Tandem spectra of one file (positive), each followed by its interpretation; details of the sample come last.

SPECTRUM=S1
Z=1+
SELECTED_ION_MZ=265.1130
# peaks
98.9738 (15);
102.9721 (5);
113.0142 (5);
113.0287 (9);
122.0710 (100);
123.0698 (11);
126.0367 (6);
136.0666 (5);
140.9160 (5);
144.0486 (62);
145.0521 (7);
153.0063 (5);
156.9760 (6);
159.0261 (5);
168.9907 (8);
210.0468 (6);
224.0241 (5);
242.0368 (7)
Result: Ion formula C12H17N4OS+; adduct and structure open. Class: Diazines. tR 0.3 min.
Assigned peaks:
122.0710 = C6H8N3+
126.0367 = C6H8NS+
144.0486 = C6H10NOS+
159.0261 = C10H7S+

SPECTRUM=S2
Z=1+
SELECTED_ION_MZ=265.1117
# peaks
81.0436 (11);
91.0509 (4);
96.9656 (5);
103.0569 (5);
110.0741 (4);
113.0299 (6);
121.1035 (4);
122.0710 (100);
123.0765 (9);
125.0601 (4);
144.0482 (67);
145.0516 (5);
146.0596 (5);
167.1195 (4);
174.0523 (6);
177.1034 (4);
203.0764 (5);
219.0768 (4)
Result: Ion formula C12H17N4OS+; adduct and structure open. Class: Diazines. tR 0.8 min.
Assigned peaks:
81.0436 = C4H5N2+
103.0569 = C5H11S+
122.0710 = C6H8N3+
144.0482 = C6H10NOS+
146.0596 = C9H8NO+
167.1195 = C9H15N2O+ loss of C3H2N2S
177.1034 = C10H13N2O+ loss of C2H4N2S

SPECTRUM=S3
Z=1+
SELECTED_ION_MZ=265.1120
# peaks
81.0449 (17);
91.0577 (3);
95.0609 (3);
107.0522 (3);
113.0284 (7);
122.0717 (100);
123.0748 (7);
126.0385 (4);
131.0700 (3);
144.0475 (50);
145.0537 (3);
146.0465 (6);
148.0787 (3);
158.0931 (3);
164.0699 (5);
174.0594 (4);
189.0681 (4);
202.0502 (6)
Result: Ion formula probably C12H17N4OS+. tR 0.8 min.
Assigned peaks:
81.0449 = C4H5N2+
122.0717 = C6H8N3+
144.0475 = C6H10NOS+

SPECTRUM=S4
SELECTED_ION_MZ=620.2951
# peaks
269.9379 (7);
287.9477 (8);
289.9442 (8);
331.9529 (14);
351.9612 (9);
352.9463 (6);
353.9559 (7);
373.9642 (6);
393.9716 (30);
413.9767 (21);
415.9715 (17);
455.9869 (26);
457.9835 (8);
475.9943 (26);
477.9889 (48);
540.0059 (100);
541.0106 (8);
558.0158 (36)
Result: Unknown. tR 1.0 min.

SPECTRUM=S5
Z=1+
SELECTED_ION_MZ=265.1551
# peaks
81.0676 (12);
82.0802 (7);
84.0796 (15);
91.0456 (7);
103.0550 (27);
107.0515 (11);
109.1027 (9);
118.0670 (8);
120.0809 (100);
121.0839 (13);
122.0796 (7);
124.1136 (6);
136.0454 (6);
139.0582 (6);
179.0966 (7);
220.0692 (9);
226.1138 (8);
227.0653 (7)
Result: Likely formula C14H20N2O3 ([M+H]+, ion C14H21N2O3+). Class: Carboxylic acids and derivatives. tR 1.7 min.
Assigned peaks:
103.0550 = C8H7+
120.0809 = C8H10N+
124.1136 = C8H14N+
Possible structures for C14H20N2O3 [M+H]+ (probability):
Phenylalanylvaline, CC(C)C(NC(=O)C(N)Cc1ccccc1)C(=O)O: 12%
none of these: 88%

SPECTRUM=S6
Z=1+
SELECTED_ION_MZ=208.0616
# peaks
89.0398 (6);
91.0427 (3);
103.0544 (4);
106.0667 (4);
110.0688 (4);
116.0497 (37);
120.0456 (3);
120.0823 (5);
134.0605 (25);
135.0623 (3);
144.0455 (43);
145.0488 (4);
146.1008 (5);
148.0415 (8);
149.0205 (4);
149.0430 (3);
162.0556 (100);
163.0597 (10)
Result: Likely formula C10H9NO4 ([M+H]+, ion C10H10NO4+). Class: Indoles and derivatives. tR 1.7 min.
Assigned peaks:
89.0398 = C7H5+
116.0497 = C8H6N+ loss of C2H4O4
120.0823 = C8H10N+ loss of C2O4
134.0605 = C8H8NO+ loss of C2H2O3
144.0455 = C9H6NO+ loss of CH2O2 + H2O
162.0556 = C9H8NO2+ loss of CH2O2
Possible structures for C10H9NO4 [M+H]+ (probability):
2-(7-hydroxy-2-oxo-1,3-dihydroindol-3-yl)acetic acid, O=C(O)CC1C(=O)Nc2c(O)cccc21: 14%
2-(6-hydroxy-2-oxo-1,3-dihydroindol-3-yl)acetic acid, O=C(O)CC1C(=O)Nc2cc(O)ccc21: 5%
2-(5-hydroxy-2-oxo-1,3-dihydroindol-3-yl)acetic acid, O=C(O)CC1C(=O)Nc2ccc(O)cc21 (in silico): 3%
none of these: 78%

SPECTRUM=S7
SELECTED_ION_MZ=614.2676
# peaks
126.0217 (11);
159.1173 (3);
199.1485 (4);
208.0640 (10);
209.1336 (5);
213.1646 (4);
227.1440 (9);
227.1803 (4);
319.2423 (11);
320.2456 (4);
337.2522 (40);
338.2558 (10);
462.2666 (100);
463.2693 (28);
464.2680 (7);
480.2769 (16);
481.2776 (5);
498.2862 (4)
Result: No annotation. tR 2.1 min.

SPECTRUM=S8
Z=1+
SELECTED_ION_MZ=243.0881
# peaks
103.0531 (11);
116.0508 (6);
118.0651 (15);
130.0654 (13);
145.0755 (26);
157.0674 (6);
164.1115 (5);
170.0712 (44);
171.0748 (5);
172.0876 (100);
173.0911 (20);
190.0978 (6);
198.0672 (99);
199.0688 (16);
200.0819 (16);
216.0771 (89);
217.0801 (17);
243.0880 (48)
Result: Putatively lumichrome (C12H10N4O2, [M+H]+): Cc1cc2nc3nc(O)nc(O)c3nc2cc1C. (Pteridines and derivatives). tR 2.1 min.
Assigned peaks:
118.0651 = C8H8N+
130.0654 = C9H8N+
145.0755 = C9H9N2+ loss of C3H2N2O2
170.0712 = C10H8N3+ loss of C2H3NO2
172.0876 = C10H10N3+ loss of C2HNO2
198.0672 = C11H8N3O+ loss of CH3NO
200.0819 = C11H10N3O+ loss of HNCO
216.0771 = C11H10N3O2+ loss of HCN
243.0880 = C12H11N4O2+ (precursor)

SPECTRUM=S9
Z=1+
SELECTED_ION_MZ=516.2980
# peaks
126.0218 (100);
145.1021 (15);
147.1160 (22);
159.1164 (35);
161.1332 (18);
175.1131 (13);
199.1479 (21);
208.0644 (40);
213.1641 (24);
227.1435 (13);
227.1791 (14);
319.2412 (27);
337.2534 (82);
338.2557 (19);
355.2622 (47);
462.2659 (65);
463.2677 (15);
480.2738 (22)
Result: Ion formula C26H46NO7S+; adduct and structure open. Class: Steroids and steroid derivatives. tR 2.1 min.
Assigned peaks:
126.0218 = C2H8NO3S+
145.1021 = C11H13+
147.1160 = C11H15+
159.1164 = C12H15+
161.1332 = C12H17+
175.1131 = C12H15O+
199.1479 = C15H19+
208.0644 = C7H14NO4S+
213.1641 = C16H21+
227.1435 = C16H19O+
227.1791 = C17H23+
319.2412 = C24H31+
337.2534 = C24H33O+
355.2622 = C24H35O2+

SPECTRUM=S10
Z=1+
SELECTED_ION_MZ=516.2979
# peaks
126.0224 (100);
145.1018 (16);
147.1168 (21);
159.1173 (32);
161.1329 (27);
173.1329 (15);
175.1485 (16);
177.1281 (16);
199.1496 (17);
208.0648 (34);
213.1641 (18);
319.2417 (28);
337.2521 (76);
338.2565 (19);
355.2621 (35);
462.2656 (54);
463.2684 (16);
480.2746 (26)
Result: Ion formula C26H46NO7S+; adduct and structure open. Class: Steroids and steroid derivatives. tR 2.1 min.
Assigned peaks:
126.0224 = C2H8NO3S+
145.1018 = C11H13+
147.1168 = C11H15+
159.1173 = C12H15+
161.1329 = C12H17+
173.1329 = C13H17+
175.1485 = C13H19+
177.1281 = C12H17O+
199.1496 = C15H19+
208.0648 = C7H14NO4S+
213.1641 = C16H21+
319.2417 = C24H31+
337.2521 = C24H33O+
355.2621 = C24H35O2+

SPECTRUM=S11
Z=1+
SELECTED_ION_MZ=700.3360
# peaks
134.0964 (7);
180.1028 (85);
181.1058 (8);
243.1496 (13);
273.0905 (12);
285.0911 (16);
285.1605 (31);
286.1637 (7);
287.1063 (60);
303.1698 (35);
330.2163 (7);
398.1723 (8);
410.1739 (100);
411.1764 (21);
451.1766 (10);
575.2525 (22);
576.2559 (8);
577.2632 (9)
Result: Likely formula C35H49N5O8S ([M+H]+, ion C35H50N5O8S+). Class: Tetrapyrroles and derivatives. tR 2.3 min.
Assigned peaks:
134.0964 = C9H12N+
180.1028 = C10H14NO2+
243.1496 = C15H19N2O+
303.1698 = C17H23N2O3+
575.2525 = C28H39N4O7S+
Possible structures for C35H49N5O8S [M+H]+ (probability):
CCC1=C(C)C(Cc2[nH]c(Cc3[nH]c(CC4NC(=O)C(C)=C4CC)c(C)c3CCC(=O)O)c(CCC(=O)NCCS(=O)(=O)O)c2C)NC1=O (in silico): 6%
CCC1=C(C)C(Cc2[nH]c(Cc3[nH]c(CC4NC(=O)C(C)=C4CC)c(C)c3CCC(=O)NCCS(=O)(=O)O)c(CCC(=O)O)c2C)NC1=O (in silico): 5%
none of these: 89%

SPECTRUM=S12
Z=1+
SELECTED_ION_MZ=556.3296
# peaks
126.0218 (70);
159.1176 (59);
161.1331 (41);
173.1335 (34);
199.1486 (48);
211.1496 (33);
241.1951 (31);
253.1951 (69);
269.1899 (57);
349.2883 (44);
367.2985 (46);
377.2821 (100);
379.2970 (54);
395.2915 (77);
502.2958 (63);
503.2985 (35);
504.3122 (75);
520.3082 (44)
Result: Likely formula C29H49NO7S ([M+H]+, ion C29H50NO7S+). Class: Steroids and steroid derivatives. tR 2.3 min.
Assigned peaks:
126.0218 = C2H8NO3S+
159.1176 = C12H15+
161.1331 = C12H17+
173.1335 = C13H17+
199.1486 = C15H19+
211.1496 = C16H19+
241.1951 = C18H25+
253.1951 = C19H25+
269.1899 = C19H25O+
349.2883 = C26H37+
367.2985 = C26H39O+
377.2821 = C27H37O+
520.3082 = C29H46NO5S+ loss of 2 H2O
Possible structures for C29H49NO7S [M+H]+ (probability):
CC(=CCCC(C)C1CCC2C3C(O)C(O)C4CC(O)CCC4(C)C3CCC12C)C(=O)NCCS(=O)(=O)O (in silico): 7%
CC(CCCC(C)C1CCC2C3C(=O)CC4CC(O)CCC4(C)C3CC(O)C12C)C(=O)NCCS(=O)(=O)O (in silico): 3%
none of these: 90%

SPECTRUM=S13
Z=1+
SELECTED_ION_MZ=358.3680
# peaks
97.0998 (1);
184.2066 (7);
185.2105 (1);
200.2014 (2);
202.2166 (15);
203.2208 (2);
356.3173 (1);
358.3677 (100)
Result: Ion formula C22H48NO2+; adduct and structure open. tR 2.4 min.
Assigned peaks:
184.2066 = C12H26N+
200.2014 = C12H26NO+
202.2166 = C12H28NO+
358.3677 = C22H48NO2+ (precursor)
Possible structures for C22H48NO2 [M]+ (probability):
C[N+](C)(CCCCCCCCCCO)CCCCCCCCCCO (in silico): 12%
CCCCCCCCC(O)C[N+](C)(C)CC(O)CCCCCCCC (in silico): 4%
none of these: 84%

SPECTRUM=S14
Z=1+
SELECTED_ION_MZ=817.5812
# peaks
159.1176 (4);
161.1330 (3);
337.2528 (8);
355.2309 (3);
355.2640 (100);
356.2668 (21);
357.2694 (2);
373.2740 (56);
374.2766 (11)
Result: Ion formula C48H81O10+; adduct and structure open. Class: Steroids and steroid derivatives. tR 2.4 min.
Assigned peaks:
159.1176 = C12H15+
337.2528 = C24H33O+
355.2640 = C24H35O2+
373.2740 = C24H37O3+
Possible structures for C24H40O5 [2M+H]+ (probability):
cholic acid, CC(CCC(=O)O)C1CCC2C3C(O)CC4CC(O)CCC4(C)C3CC(O)C12C: 30%
none of these: 70%

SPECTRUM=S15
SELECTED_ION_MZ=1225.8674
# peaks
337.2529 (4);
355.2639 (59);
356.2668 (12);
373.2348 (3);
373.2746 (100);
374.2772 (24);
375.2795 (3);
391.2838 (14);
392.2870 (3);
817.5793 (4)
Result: No confident match or formula. tR 2.4 min.

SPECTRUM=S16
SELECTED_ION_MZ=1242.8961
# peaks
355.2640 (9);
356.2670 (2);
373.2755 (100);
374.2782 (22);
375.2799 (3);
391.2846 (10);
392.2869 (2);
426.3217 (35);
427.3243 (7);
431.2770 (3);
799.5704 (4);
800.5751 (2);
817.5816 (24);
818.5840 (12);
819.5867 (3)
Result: No confident match or formula. tR 2.6 min.

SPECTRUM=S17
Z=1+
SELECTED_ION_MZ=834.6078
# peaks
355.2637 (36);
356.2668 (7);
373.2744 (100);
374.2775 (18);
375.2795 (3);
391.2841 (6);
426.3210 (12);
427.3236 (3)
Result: Ion formula C48H84NO10+; adduct and structure open. Class: Steroids and steroid derivatives. tR 2.6 min.
Assigned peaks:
355.2637 = C24H35O2+
373.2744 = C24H37O3+
391.2841 = C24H39O4+
426.3210 = C24H44NO5+

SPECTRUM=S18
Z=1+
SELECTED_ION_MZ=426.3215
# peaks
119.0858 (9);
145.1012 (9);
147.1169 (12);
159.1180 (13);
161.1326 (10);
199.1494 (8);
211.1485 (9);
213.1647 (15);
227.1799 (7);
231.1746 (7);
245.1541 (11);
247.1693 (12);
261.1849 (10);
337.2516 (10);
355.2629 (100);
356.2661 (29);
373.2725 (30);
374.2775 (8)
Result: Tentative: cholic acid (C24H40O5, [M+NH4]+), CC(CCC(=O)O)C1CCC2C3C(O)CC4CC(O)CCC4(C)C3CC(O)C12C, or a close isomer. Belongs to Lipids and lipid-like molecules > Steroids and steroid derivatives. Possibly an in-source product of S16. tR 2.6 min.
Assigned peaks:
119.0858 = C9H11+
145.1012 = C11H13+
147.1169 = C11H15+
159.1180 = C12H15+
161.1326 = C12H17+
199.1494 = C15H19+
211.1485 = C16H19+
213.1647 = C16H21+
227.1799 = C17H23+
337.2516 = C24H33O+ loss of H11NO4
355.2629 = C24H35O2+ loss of H9NO3
373.2725 = C24H37O3+ loss of 2 H2O + NH3

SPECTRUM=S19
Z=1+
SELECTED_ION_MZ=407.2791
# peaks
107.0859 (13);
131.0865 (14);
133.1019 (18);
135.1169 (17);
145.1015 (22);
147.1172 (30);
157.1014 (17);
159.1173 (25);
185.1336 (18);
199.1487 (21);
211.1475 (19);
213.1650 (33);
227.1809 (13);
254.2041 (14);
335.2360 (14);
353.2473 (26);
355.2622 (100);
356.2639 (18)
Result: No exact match. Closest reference: 1,3,12-Trihydroxycholan-24-oic acid, CC(CCC(=O)O)C1CCC2C3CCC4CC(O)CC(O)C4(C)C3CC(O)C12C ([M+H-2H2O]+ 373.2737), shifted by +34.0055 (+H2O2). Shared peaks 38, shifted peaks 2. Ion formula C24H39O5+. Most simply two hydroxyls across a double bond, position undetermined. The scaffold is a hypothesis. tR 2.6 min.
Assigned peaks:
107.0859 = C8H11+
131.0865 = C10H11+
133.1019 = C10H13+
135.1169 = C10H15+
145.1015 = C11H13+
147.1172 = C11H15+
157.1014 = C12H13+
159.1173 = C12H15+
185.1336 = C14H17+
199.1487 = C15H19+
211.1475 = C16H19+
213.1650 = C16H21+
227.1809 = C17H23+
353.2473 = C24H33O2+ loss of 3 H2O

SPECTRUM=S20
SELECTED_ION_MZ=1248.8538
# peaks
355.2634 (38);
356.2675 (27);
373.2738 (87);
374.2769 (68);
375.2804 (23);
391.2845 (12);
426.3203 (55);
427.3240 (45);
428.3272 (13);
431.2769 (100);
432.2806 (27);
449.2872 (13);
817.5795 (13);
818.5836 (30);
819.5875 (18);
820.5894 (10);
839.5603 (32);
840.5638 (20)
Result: Not annotated. tR 2.7 min.

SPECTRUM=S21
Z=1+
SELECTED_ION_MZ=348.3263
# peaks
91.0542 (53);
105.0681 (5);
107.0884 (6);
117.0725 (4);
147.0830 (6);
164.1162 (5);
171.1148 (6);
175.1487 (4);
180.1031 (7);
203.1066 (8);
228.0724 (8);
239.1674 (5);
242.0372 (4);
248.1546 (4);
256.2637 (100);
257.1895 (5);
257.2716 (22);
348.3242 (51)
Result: Ion formula C23H42NO+; adduct and structure open. Class: Benzene and substituted derivatives. tR 2.8 min.
Assigned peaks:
91.0542 = C7H7+
175.1487 = C13H19+
256.2637 = C16H34NO+ loss of C7H8
348.3242 = C23H42NO+ (precursor)

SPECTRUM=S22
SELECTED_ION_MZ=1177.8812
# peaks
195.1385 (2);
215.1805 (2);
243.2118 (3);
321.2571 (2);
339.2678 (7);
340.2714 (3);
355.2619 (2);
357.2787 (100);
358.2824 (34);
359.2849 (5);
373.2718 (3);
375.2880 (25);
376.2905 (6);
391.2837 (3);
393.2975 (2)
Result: Unassigned. tR 2.9 min.

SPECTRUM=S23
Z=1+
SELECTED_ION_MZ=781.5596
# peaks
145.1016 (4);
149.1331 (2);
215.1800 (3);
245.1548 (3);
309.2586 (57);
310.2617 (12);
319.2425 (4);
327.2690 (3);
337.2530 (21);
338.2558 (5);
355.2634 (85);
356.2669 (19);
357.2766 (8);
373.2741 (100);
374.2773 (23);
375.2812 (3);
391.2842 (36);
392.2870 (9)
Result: Ion formula C48H77O8+; adduct and structure open. Class: Steroids and steroid derivatives. tR 2.9 min.
Assigned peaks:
145.1016 = C11H13+
309.2586 = C23H33+
319.2425 = C24H31+
337.2530 = C24H33O+
355.2634 = C24H35O2+
373.2741 = C24H37O3+
391.2842 = C24H39O4+

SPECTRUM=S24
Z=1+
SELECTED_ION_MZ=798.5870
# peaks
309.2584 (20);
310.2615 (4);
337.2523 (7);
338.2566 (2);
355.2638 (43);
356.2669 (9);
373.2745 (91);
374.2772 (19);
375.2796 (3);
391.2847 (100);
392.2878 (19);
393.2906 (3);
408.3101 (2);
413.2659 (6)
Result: Ion formula C48H80NO8+; adduct and structure open. This ion alone may not settle the call. tR 2.9 min.
Assigned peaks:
309.2584 = C23H33+
337.2523 = C24H33O+
355.2638 = C24H35O2+
373.2745 = C24H37O3+
391.2847 = C24H39O4+

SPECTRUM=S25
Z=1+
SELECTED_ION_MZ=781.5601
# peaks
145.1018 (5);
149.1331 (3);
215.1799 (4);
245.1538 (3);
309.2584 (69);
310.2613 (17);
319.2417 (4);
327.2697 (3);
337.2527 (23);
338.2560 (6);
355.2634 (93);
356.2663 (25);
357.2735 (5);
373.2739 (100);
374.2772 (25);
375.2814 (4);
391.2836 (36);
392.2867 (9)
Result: Ion formula C48H77O8+; adduct and structure open. Class: Steroids and steroid derivatives. tR 2.9 min.
Assigned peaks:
145.1018 = C11H13+
309.2584 = C23H33+
337.2527 = C24H33O+
355.2634 = C24H35O2+
373.2739 = C24H37O3+
391.2836 = C24H39O4+

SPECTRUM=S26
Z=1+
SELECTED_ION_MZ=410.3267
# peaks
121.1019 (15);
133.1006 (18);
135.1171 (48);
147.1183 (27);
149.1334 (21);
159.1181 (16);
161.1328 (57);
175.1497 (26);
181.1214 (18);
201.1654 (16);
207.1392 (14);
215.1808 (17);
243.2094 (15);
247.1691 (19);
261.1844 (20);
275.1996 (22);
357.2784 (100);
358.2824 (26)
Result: Formula C24H40O4, ion [M+NH4]+. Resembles Deoxycholic acid (C1CC2C3CCC4CC(O)CCC4(C)C3CC(O)C2(C)C1C(C)CCC(=O)O) but not peak for peak; possibly an isomer. Alternative with the same formula: ChenoDeoxyCholic acid (CC(CCC(=O)O)C1CCC2C3C(O)CC4CC(O)CCC4(C)C3CCC12C). (Steroids and steroid derivatives). tR 3.1 min.
Assigned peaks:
121.1019 = C9H13+
133.1006 = C10H13+
135.1171 = C10H15+
147.1183 = C11H15+
149.1334 = C11H17+
159.1181 = C12H15+
161.1328 = C12H17+
175.1497 = C13H19+
201.1654 = C15H21+
215.1808 = C16H23+
357.2784 = C24H37O2+ loss of 2 H2O + NH3

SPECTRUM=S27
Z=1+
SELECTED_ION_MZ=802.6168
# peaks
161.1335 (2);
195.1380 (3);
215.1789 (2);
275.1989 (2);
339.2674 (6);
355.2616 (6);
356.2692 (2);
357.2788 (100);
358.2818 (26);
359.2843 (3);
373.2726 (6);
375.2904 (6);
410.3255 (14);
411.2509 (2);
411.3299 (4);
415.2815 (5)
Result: Ion formula C48H84NO8+; adduct and structure open. This ion alone may not settle the call. tR 3.2 min.
Assigned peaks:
339.2674 = C24H35O+
355.2616 = C24H35O2+
357.2788 = C24H37O2+
373.2726 = C24H37O3+
375.2904 = C24H39O3+
410.3255 = C24H44NO4+

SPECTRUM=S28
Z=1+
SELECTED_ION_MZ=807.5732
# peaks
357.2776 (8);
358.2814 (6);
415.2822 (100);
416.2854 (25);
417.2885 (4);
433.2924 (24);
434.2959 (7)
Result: Ion formula C48H80NaO8+; adduct and structure open. Class: Steroids and steroid derivatives. tR 3.2 min.

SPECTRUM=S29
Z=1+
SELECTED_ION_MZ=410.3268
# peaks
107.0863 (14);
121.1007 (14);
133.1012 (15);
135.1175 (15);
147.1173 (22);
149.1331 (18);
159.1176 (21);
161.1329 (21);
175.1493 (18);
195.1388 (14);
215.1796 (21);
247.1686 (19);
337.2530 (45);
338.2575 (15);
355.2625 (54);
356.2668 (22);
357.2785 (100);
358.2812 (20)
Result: Deoxycholic acid, CC(CCC(=O)O)C1CCC2C3CCC4CC(O)CCC4(C)C3CC(O)C12C or a close isomer (C24H40O4, [M+NH4]+). Class: Steroids and steroid derivatives. tR 3.3 min.
Assigned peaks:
107.0863 = C8H11+
121.1007 = C9H13+
133.1012 = C10H13+
135.1175 = C10H15+
147.1173 = C11H15+
149.1331 = C11H17+
159.1176 = C12H15+
161.1329 = C12H17+
175.1493 = C13H19+
195.1388 = C12H19O2+
215.1796 = C16H23+
357.2785 = C24H37O2+ loss of 2 H2O + NH3
Possible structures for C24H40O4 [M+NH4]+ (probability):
Deoxycholic acid, CC(CCC(=O)O)C1CCC2C3CCC4CC(O)CCC4(C)C3CC(O)C12C: 15%
Hyodeoxycholic acid, CC(CCC(=O)O)C1CCC2C3CC(O)C4CC(O)CCC4(C)C3CCC12C: 11%
ChenoDeoxyCholic acid, CC(CCC(=O)O)C1CCC2C3C(O)CC4CC(O)CCC4(C)C3CCC12C: 7%
CC1CCC2(C)C(C1)CC(O)C1C3CCC(C(C)CCC(=O)O)C3C(O)CC12: 6%
CC(CCC(=O)O)C1CCC2C3CCC4CC(O)CCC4(C)C3C(O)CC12C: 4%
none of these: 57%

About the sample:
Organism or sample type: Mus musculus
Instrument: impact
Study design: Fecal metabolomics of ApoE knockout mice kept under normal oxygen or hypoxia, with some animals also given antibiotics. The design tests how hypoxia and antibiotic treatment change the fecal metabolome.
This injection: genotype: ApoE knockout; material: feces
Dataset: ApoE-Knockout Mice Hypoxia Antibiotics
Keywords: Fecal, Mouse, Hypoxia
Accession: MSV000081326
